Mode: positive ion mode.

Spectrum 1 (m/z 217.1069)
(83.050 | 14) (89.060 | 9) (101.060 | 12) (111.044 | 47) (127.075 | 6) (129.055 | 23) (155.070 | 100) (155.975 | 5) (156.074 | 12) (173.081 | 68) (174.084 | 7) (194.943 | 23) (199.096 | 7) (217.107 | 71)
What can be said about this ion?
Composition C10H17O5+; not identified further. Confidence 0.99. It comes off at 698 s.
Peaks:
m/z 83.050 C5H7O+
m/z 89.060 C4H9O2+
m/z 101.060 C5H9O2+
m/z 111.044 C6H7O2+
m/z 127.075 C7H11O2+ loss of C3H6O3
m/z 129.055 C6H9O3+ loss of C4H8O2
m/z 173.081 C8H13O4+ loss of C2H4O
m/z 199.096 C10H15O4+ loss of H2O
m/z 217.107 C10H17O5+ (precursor)

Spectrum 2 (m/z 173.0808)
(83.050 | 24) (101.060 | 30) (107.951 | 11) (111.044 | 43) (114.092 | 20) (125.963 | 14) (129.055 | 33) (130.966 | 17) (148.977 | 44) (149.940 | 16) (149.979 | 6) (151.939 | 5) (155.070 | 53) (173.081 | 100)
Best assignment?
Composition C8H13O4+; not identified further. Possibly formed in the source. Confidence 0.99. It comes off at 705 s.
Peaks:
m/z 83.050 C5H7O+ loss of C3H6O3
m/z 101.060 C5H9O2+ loss of C3H4O2
m/z 111.044 C6H7O2+ loss of C2H6O2
m/z 129.055 C6H9O3+ loss of C2H4O
m/z 173.081 C8H13O4+ (precursor)

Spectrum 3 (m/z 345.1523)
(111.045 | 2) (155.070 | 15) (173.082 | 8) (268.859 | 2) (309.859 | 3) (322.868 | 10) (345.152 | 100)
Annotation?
No confident match or formula. It comes off at 700 s.

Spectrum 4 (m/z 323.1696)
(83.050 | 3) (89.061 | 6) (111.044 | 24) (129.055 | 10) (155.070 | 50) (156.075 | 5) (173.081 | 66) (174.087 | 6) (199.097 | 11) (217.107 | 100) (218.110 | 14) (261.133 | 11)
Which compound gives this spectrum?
Composition C14H27O8+; not identified further. Confidence 0.98. It comes off at 709 s.
Peaks:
m/z 89.061 C4H9O2+
m/z 111.044 C6H7O2+
m/z 129.055 C6H9O3+
m/z 173.081 C8H13O4+
m/z 217.107 C10H17O5+
m/z 261.133 C12H21O6+ loss of C2H6O2

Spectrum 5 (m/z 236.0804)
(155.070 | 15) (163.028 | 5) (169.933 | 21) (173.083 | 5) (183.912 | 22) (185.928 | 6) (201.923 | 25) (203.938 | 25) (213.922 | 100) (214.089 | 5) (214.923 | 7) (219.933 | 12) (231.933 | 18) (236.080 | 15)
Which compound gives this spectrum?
Unknown. It comes off at 708 s.

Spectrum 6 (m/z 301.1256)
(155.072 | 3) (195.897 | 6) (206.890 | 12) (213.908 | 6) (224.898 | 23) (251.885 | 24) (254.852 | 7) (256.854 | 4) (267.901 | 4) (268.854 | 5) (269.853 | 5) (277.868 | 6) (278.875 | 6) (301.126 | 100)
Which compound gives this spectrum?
Not annotated. It comes off at 707 s.

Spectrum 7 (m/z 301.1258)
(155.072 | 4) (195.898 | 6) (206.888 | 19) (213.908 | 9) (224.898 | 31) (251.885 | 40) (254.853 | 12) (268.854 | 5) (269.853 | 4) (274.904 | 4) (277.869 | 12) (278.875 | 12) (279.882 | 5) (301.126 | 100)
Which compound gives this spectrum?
No confident match or formula. It comes off at 701 s.

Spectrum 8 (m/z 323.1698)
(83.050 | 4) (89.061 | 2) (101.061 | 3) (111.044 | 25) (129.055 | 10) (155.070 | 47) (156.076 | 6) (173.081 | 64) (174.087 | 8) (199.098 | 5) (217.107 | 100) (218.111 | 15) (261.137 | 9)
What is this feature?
Composition C14H27O8+; not identified further. Confidence 0.98. It comes off at 702 s.
Peaks:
m/z 111.044 C6H7O2+
m/z 129.055 C6H9O3+
m/z 173.081 C8H13O4+
m/z 217.107 C10H17O5+
m/z 261.137 C12H21O6+ loss of C2H6O2

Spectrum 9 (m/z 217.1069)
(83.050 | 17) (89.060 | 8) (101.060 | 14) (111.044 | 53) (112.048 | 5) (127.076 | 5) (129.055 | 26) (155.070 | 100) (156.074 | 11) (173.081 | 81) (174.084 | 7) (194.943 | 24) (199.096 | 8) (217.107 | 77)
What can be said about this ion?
Composition C10H17O5+; not identified further. Confidence 0.99. It comes off at 704 s.
Peaks:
m/z 83.050 C5H7O+
m/z 89.060 C4H9O2+
m/z 101.060 C5H9O2+
m/z 111.044 C6H7O2+
m/z 127.076 C7H11O2+ loss of C3H6O3
m/z 129.055 C6H9O3+ loss of C4H8O2
m/z 173.081 C8H13O4+ loss of C2H4O
m/z 199.096 C10H15O4+ loss of H2O
m/z 217.107 C10H17O5+ (precursor)

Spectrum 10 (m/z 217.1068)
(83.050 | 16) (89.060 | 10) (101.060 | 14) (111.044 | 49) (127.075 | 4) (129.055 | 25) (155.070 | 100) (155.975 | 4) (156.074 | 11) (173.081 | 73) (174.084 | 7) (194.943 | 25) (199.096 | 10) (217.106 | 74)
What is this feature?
Composition C10H17O5+; not identified further. Confidence 0.99. It comes off at 710 s.
Peaks:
m/z 83.050 C5H7O+
m/z 89.060 C4H9O2+
m/z 101.060 C5H9O2+
m/z 111.044 C6H7O2+
m/z 127.075 C7H11O2+ loss of C3H6O3
m/z 129.055 C6H9O3+ loss of C4H8O2
m/z 173.081 C8H13O4+ loss of C2H4O
m/z 199.096 C10H15O4+ loss of H2O
m/z 217.106 C10H17O5+ (precursor)

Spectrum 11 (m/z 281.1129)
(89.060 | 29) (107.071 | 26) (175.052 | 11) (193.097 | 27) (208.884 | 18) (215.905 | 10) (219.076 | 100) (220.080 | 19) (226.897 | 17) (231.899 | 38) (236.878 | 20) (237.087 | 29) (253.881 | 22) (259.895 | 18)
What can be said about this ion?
Not annotated. It comes off at 698 s.

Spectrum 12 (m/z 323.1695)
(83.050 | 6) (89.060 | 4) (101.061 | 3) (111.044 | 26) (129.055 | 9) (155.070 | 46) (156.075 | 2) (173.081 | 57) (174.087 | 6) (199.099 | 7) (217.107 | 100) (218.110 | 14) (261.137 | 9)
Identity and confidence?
Composition C14H27O8+; not identified further. Class: Fatty Acyls. Confidence 0.98. It comes off at 696 s.
Peaks:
m/z 83.050 C5H7O+
m/z 111.044 C6H7O2+
m/z 129.055 C6H9O3+
m/z 173.081 C8H13O4+
m/z 217.107 C10H17O5+
m/z 261.137 C12H21O6+ loss of C2H6O2

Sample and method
Mass spectrometer: Q Exactive
Study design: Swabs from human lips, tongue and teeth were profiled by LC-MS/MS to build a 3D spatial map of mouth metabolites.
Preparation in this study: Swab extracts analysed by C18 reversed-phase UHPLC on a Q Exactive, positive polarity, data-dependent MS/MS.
Run type: standard
Method: C18 RP-UHPLC, Q Exactive, positive mode
Data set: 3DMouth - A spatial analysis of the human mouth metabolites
Tags: Human, Swab, Mouth, Teeth
